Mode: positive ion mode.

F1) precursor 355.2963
84.081: 100 = C5H10N+ | 130.086: 50 = C6H12NO2+ | 147.113: 19 = C6H15N2O2+ | 355.296: 8 = C20H39N2O3+ (precursor) | 292.264: 7 = C19H34NO+ | 85.084: 7 | 129.102: 6 = C6H13N2O+ | 131.089: 4 | 121.101: 3 | 109.101: 2 | 135.116: 2 | 148.115: 1 | 93.070: 1 | 95.085: 1 | 293.269: 1 | 83.085: 1 | 81.070: 1 | 112.076: 1 | 107.085: 1
-> Ion formula C20H39N2O3+; adduct and structure open. Likely class: Carboxylic acids and derivatives. (p = 1.00). RT 5.9 min.

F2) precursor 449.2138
151.983: 100 = C3H6NO2S2+ | 122.026: 90 = C3H8NO2S+ | 241.031: 86 | 120.011: 35 = C3H6NO2S+ | 195.025: 16 | 177.999: 15 = C5H8NO2S2+ | 330.208: 15 = C17H32NO3S+ | 153.997: 14 | 109.101: 13 = C8H13+ | 328.194: 13 = C17H30NO3S+ | 189.164: 11 = C14H21+ | 95.085: 11 = C7H11+ | 121.100: 10 = C9H13+ | 153.981: 9 = C2H4NO5S+ | 242.033: 9 | 207.174: 8 = C14H23O+ | 135.116: 8 = C10H15+ | 209.189: 7 = C14H25O+ | 243.027: 7 | 105.000: 6 = C3H5O2S+ | 133.101: 5 = C10H13+ | 152.984: 5 | 123.116: 5 = C9H15+ | 107.086: 5 = C8H11+ | 449.215: 5 = C20H37N2O5S2+ (precursor) | 93.070: 5 = C7H9+ | 191.180: 4 | 331.212: 4
-> Likely formula C20H36N2O5S2 ([M+H]+, ion C20H37N2O5S2+). Likely class: Carboxylic acids and derivatives. (p = 0.97). RT 6.0 min.

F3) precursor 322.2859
95.060: 100 = C5H7N2+ | 112.087: 82 = C5H10N3+ | 322.286: 26 = C19H36N3O+ (precursor) | 113.090: 9 | 96.064: 6 | 320.270: 5 | 83.061: 5 = C4H7N2+ | 304.277: 2 | 109.064: 1 | 121.099: 1
-> Likely formula C19H35N3O ([M+H]+, ion C19H36N3O+). Likely class: Fatty Acyls. (p = 1.00). RT 6.0 min.
Ranked candidates for C19H35N3O [M+H]+: histamine-C14:0, CCCCCCCCCCCCCC(=O)NCCc1ncc[nH]1, p=0.17; not listed, p=0.83

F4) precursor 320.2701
95.060: 100 = C5H7N2+ | 112.087: 64 = C5H10N3+ | 320.271: 20 = C19H34N3O+ (precursor) | 96.062: 8 | 121.063: 7 | 113.085: 5
-> Likely formula C19H33N3O ([M+H]+, ion C19H34N3O+). Likely class: Fatty Acyls. (p = 1.00). RT 6.1 min.

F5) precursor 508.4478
266.248: 100 = C17H32NO+ | 508.449: 100 = C30H58N3O3+ (precursor) | 212.165: 45 = C12H22NO2+ | 267.251: 19 | 491.423: 11 | 226.181: 8 = C13H24NO2+ | 213.169: 5 | 490.436: 5 = C30H56N3O2+ | 283.238: 5 = C16H31N2O2+ | 280.264: 4 | 215.118: 3 | 337.323: 3 | 492.424: 3 | 109.101: 3 | 282.256: 3 | 354.348: 2 | 173.119: 2 | 336.336: 2 | 112.112: 2 | 265.265: 2 | 84.078: 2 | 268.260: 2 | 155.105: 1 | 121.101: 1 | 338.326: 1 | 281.269: 1 | 129.137: 1
-> Likely formula C30H57N3O3 ([M+H]+, ion C30H58N3O3+). (p = 0.78). RT 6.3 min.

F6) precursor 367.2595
113.070: 100 = C5H9N2O+ | 159.076: 91 = C6H11N2O3+ | 135.117: 23 = C10H15+ | 115.086: 22 | 121.102: 19 = C9H13+ | 114.055: 18 = C5H8NO2+ | 109.101: 13 = C8H13+ | 191.179: 12 = C14H23+ | 93.070: 12 = C7H9+ | 149.133: 11 | 116.070: 11 | 95.085: 10 = C7H11+ | 107.086: 8 = C8H11+ | 81.069: 8 = C6H9+ | 114.072: 8 | 97.100: 7 = C7H13+ | 209.187: 6 | 83.086: 6 = C6H11+ | 123.116: 5 = C9H15+ | 160.080: 5 | 111.080: 5 = C7H11O+ | 79.054: 4 = C6H7+ | 97.064: 4 = C6H9O+ | 142.048: 3 | 115.059: 3 | 367.264: 3 | 141.062: 3 | 86.061: 3
-> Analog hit: FA 14:1 amide of asparagine | [M+H]+ | delta +26.0157 | +C2H2. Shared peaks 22, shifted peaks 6. Likely C20H34N2O4, observed as [M+H]+. Probably C2H2 more (two carbons and a double bond); the site is not known. The scaffold is a hypothesis. RT 6.4 min.

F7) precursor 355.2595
130.049: 100 = C5H8NO3+ | 84.044: 27 = C4H6NO+ | 147.076: 20 = C5H11N2O3+ | 129.065: 16 = C5H9N2O2+ | 131.053: 7 | 83.060: 5 = C4H7N2+ | 121.101: 5 = C9H13+ | 101.070: 4 = C4H9N2O+ | 135.117: 4 | 109.101: 3 | 95.085: 3 | 191.179: 2 | 209.189: 2 | 93.070: 2 | 83.085: 2 | 226.217: 2 | 81.069: 2 | 107.085: 2 | 102.054: 2 | 85.048: 1 | 149.132: 1 | 97.100: 1 | 148.080: 1 | 123.117: 1
-> Ion formula C19H35N2O4+; adduct and structure open. (p = 1.00). RT 6.4 min.

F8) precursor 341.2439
133.060: 100 = C4H9N2O3+ | 87.055: 36 = C3H7N2O+ | 88.039: 27 = C3H6NO2+ | 116.034: 24 = C4H6NO3+ | 121.101: 22 = C9H13+ | 135.116: 17 = C10H15+ | 109.100: 15 = C8H13+ | 191.179: 13 = C14H23+ | 95.085: 10 = C7H11+ | 209.191: 9 | 93.070: 9 = C7H9+ | 107.085: 8 = C8H11+ | 83.085: 7 = C6H11+ | 149.132: 7 = C11H17+ | 97.101: 7 = C7H13+ | 81.070: 6 = C6H9+ | 123.116: 5 = C9H15+ | 99.008: 5 = C4H3O3+ | 134.063: 4 | 79.054: 4 = C6H7+ | 111.080: 4 | 98.023: 4 | 111.116: 3 | 97.065: 2 | 226.216: 2 | 139.110: 2 | 122.104: 2 | 278.212: 2
-> Likely formula C18H32N2O4 ([M+H]+, ion C18H33N2O4+). Likely class: Carboxylic acids and derivatives. (p = 0.89). RT 6.4 min.

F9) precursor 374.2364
310.238: 100 = C18H32NO3+ | 166.053: 40 = C5H12NO3S+ | 264.232: 26 = C17H30NO+ | 149.026: 24 = C5H9O3S+ | 311.241: 21 | 102.055: 7 = C4H8NO2+ | 236.201: 5 = C15H26NO+ | 265.234: 5 | 234.222: 3 | 312.244: 3 | 75.026: 3 | 167.055: 3 | 109.100: 2 | 150.030: 2 | 135.116: 2 | 121.101: 1 | 168.048: 1 | 131.015: 1 | 123.117: 1 | 209.191: 1
-> Ion formula C19H36NO4S+; adduct and structure open. Likely class: Carboxylic acids and derivatives. (p = 0.99). RT 6.5 min.

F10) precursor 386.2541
114.055: 100 = C5H8NO2+ | 160.060: 61 = C6H10NO4+ | 178.070: 50 = C6H12NO5+ | 115.039: 42 = C5H7O3+ | 161.043: 11 | 159.077: 11 | 121.101: 10 = C9H13+ | 161.062: 8 | 135.118: 6 | 107.084: 6 | 191.178: 6 = C14H23+ | 113.069: 5 | 115.059: 5 | 179.075: 4 | 109.102: 4 | 123.118: 4 | 95.086: 3 | 142.051: 3 | 124.039: 3 | 209.190: 3 | 111.119: 3 | 97.100: 3 | 143.031: 2 | 139.111: 2
-> Ion formula C20H36NO6+; adduct and structure open. (p = 0.98). RT 6.5 min.

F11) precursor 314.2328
106.049: 100 = C3H8NO3+ | 121.101: 25 = C9H13+ | 88.039: 22 = C3H6NO2+ | 135.116: 19 = C10H15+ | 109.100: 17 = C8H13+ | 93.070: 15 = C7H9+ | 95.085: 13 = C7H11+ | 81.070: 12 = C6H9+ | 107.085: 10 = C8H11+ | 79.054: 9 = C6H7+ | 83.085: 9 = C6H11+ | 149.132: 7 = C11H17+ | 191.180: 5 = C14H23+ | 250.217: 5 | 296.222: 5 = C17H30NO3+ | 123.116: 4 = C9H15+ | 97.101: 4 | 111.080: 3 | 209.190: 3 | 91.055: 3 | 97.064: 3 | 122.104: 2 | 111.115: 2 | 107.053: 2 | 136.120: 2 | 110.104: 2 | 139.110: 1 | 222.224: 1
-> Ion formula C17H32NO4+; adduct and structure open. Likely class: Carboxylic acids and derivatives. (p = 1.00). RT 6.6 min.

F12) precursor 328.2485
120.065: 100 = C4H10NO3+ | 102.054: 23 = C4H8NO2+ | 121.101: 16 = C9H13+ | 135.116: 12 = C10H15+ | 310.237: 12 = C18H32NO3+ | 95.085: 8 = C7H11+ | 109.101: 8 = C8H13+ | 93.069: 8 = C7H9+ | 107.085: 7 = C8H11+ | 81.069: 6 = C6H9+ | 264.232: 5 = C17H30NO+ | 79.054: 5 = C6H7+ | 191.180: 5 = C14H23+ | 83.085: 4 = C6H11+ | 121.069: 4 | 149.132: 4 | 97.101: 4 | 209.190: 3 | 123.116: 3 | 84.043: 2 | 75.063: 2 | 122.103: 2 | 311.243: 2 | 111.080: 2 | 97.064: 2 | 236.202: 2 | 103.056: 1 | 122.070: 1
-> Ion formula C18H34NO4+; adduct and structure open. (p = 0.99). RT 6.7 min.

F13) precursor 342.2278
134.044: 100 = C4H8NO4+ | 88.039: 62 = C3H6NO2+ | 116.034: 29 = C4H6NO3+ | 121.100: 17 = C9H13+ | 135.116: 15 = C10H15+ | 81.070: 14 = C6H9+ | 109.101: 12 = C8H13+ | 95.085: 11 = C7H11+ | 107.085: 11 = C8H11+ | 191.179: 8 = C14H23+ | 83.084: 7 | 93.071: 7 | 149.133: 7 = C11H17+ | 135.048: 4 | 117.037: 4 | 123.117: 4 | 79.054: 3 | 97.099: 3 | 136.119: 3 | 122.103: 2 | 209.194: 2 | 123.080: 2 | 226.219: 2 | 139.111: 2 | 99.005: 2 | 153.124: 2 | 97.062: 2 | 108.088: 1
-> Likely formula C18H31NO5 ([M+H]+, ion C18H32NO5+). Likely class: Carboxylic acids and derivatives. (p = 0.95). RT 6.7 min.

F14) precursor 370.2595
144.065: 100 = C6H10NO3+ | 98.060: 56 = C5H8NO+ | 162.076: 36 = C6H12NO4+ | 116.070: 28 = C5H10NO2+ | 145.068: 7 | 121.101: 4 = C9H13+ | 135.117: 4 | 99.062: 3 | 163.079: 3 | 109.101: 3 | 117.073: 2 | 93.070: 2 | 95.085: 2 | 81.070: 2 | 107.085: 2 | 97.101: 1 | 191.180: 1 | 83.086: 1 | 149.134: 1 | 123.116: 1 | 209.191: 1 | 146.069: 1
-> Ion formula C20H36NO5+; adduct and structure open. Likely class: Carboxylic acids and derivatives. (p = 0.99). RT 6.7 min.

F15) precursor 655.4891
120.065: 100 = C4H10NO3+ | 328.248: 39 = C18H34NO4+ | 102.054: 20 = C4H8NO2+ | 329.252: 9 | 310.238: 7 | 121.068: 5 | 209.189: 4 | 191.180: 3 | 282.243: 3 | 121.100: 2 | 135.117: 2 | 311.240: 1 | 103.057: 1 | 109.101: 1
-> Ion formula C36H67N2O8+; adduct and structure open. Likely class: Carboxylic acids and derivatives. (p = 0.98). RT 6.8 min.

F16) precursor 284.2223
121.101: 100 = C9H13+ | 135.117: 73 = C10H15+ | 93.070: 60 = C7H9+ | 95.085: 58 = C7H11+ | 109.101: 52 = C8H13+ | 107.085: 48 = C8H11+ | 81.070: 40 = C6H9+ | 79.054: 36 = C6H7+ | 76.039: 34 = C2H6NO2+ | 83.085: 31 = C6H11+ | 191.180: 27 = C14H23+ | 149.132: 24 = C11H17+ | 97.064: 17 = C6H9O+ | 97.101: 16 = C7H13+ | 123.116: 15 = C9H15+ | 209.190: 14 = C14H25O+ | 111.080: 12 = C7H11O+ | 91.054: 11 = C7H7+ | 122.104: 10 | 136.120: 8 | 139.112: 7 = C9H15O+ | 77.039: 5 = C6H5+ | 150.135: 5 | 238.217: 5 | 105.044: 5 | 125.095: 5 = C8H13O+ | 110.104: 4 | 94.073: 4
-> Ion formula C16H30NO3+; adduct and structure open. Likely class: Carboxylic acids and derivatives. (p = 0.99). RT 6.9 min.

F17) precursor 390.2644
136.075: 100 = C8H10NO+ | 165.055: 58 = C9H9O3+ | 182.081: 27 = C9H12NO3+ | 123.044: 18 | 119.049: 12 = C8H7O+ | 147.044: 12 = C9H7O2+ | 137.078: 10 | 166.058: 6 | 91.054: 4 = C7H7+ | 183.084: 3 | 121.101: 2 | 135.117: 2 | 109.101: 2 | 124.047: 2 | 93.070: 1 | 95.086: 1 | 148.047: 1 | 107.085: 1 | 95.049: 1 | 81.070: 1 | 120.052: 1
-> Ion formula C23H36NO4+; adduct and structure open. Likely class: Carboxylic acids and derivatives. (p = 1.00). RT 7.1 min.

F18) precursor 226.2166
83.086: 100 = C6H11+ | 184.206: 91 = C12H26N+ | 97.101: 80 = C7H13+ | 135.116: 78 | 100.076: 67 = C5H10NO+ | 97.064: 67 = C6H9O+ | 107.086: 61 = C8H11+ | 111.081: 58 = C7H11O+ | 93.069: 57 = C7H9+ | 121.101: 52 = C9H13+ | 95.084: 50 = C7H11+ | 226.218: 48 = C14H28NO+ (precursor) | 191.180: 44 = C14H23+ | 125.096: 41 = C8H13O+ | 86.059: 40 = C4H8NO+ | 109.100: 40 | 149.132: 38 = C11H17+ | 81.069: 31 = C6H9+ | 79.055: 30 = C6H7+ | 91.055: 26 = C7H7+ | 111.116: 24 = C8H15+ | 142.158: 23 = C9H20N+ | 209.188: 22 | 114.090: 20 = C6H12NO+ | 128.106: 19 | 139.111: 19 = C9H15O+ | 86.095: 17 = C5H12N+ | 100.113: 16 = C6H14N+
-> Ion formula C14H28NO+; adduct and structure open. (p = 0.99). RT 7.2 min.

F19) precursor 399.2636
188.071: 100 = C11H10NO2+ | 159.091: 46 = C10H11N2+ | 146.060: 24 = C9H8NO+ | 189.075: 11 | 144.081: 9 = C10H10N+ | 205.095: 8 | 132.084: 7 | 121.100: 6 = C9H13+ | 209.079: 5 | 137.059: 4 = C8H9O2+ | 95.089: 4 | 109.100: 4 | 123.081: 4 | 183.064: 3 | 160.091: 3 | 187.086: 3
-> Likely formula C24H34N2O3 ([M+H]+, ion C24H35N2O3+). Likely class: Carboxylic acids and derivatives. (p = 0.98). RT 7.3 min.

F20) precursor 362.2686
137.059: 100 = C8H9O2+ | 138.062: 14 | 110.069: 10 | 119.049: 7 = C8H7O+ | 154.090: 6 | 91.053: 4 = C7H7+ | 123.078: 4 | 109.100: 4 = C8H13+
-> C22H35NO3, seen as [M+H]+: FA 14:1 amide of dopamine. Compound class: N-acyl amide. RT 7.3 min.

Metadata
Mass spectrometer: maXis
Preparation in this study: Fatty acids chemically coupled to amines; crude mixtures analysed by LC-MS/MS on a Bruker maXis Q-ToF in positive mode, Kinetex polar C18 column, water/acetonitrile with 0.1% formic acid gradient.
Run type: standard
Method: LC-MS/MS positive mode, maXis Q-ToF
Material: synthetic N-acyl amide mixture from C14:1 fatty acid
Title: Synthetic mixtures of acyl amides
Accession: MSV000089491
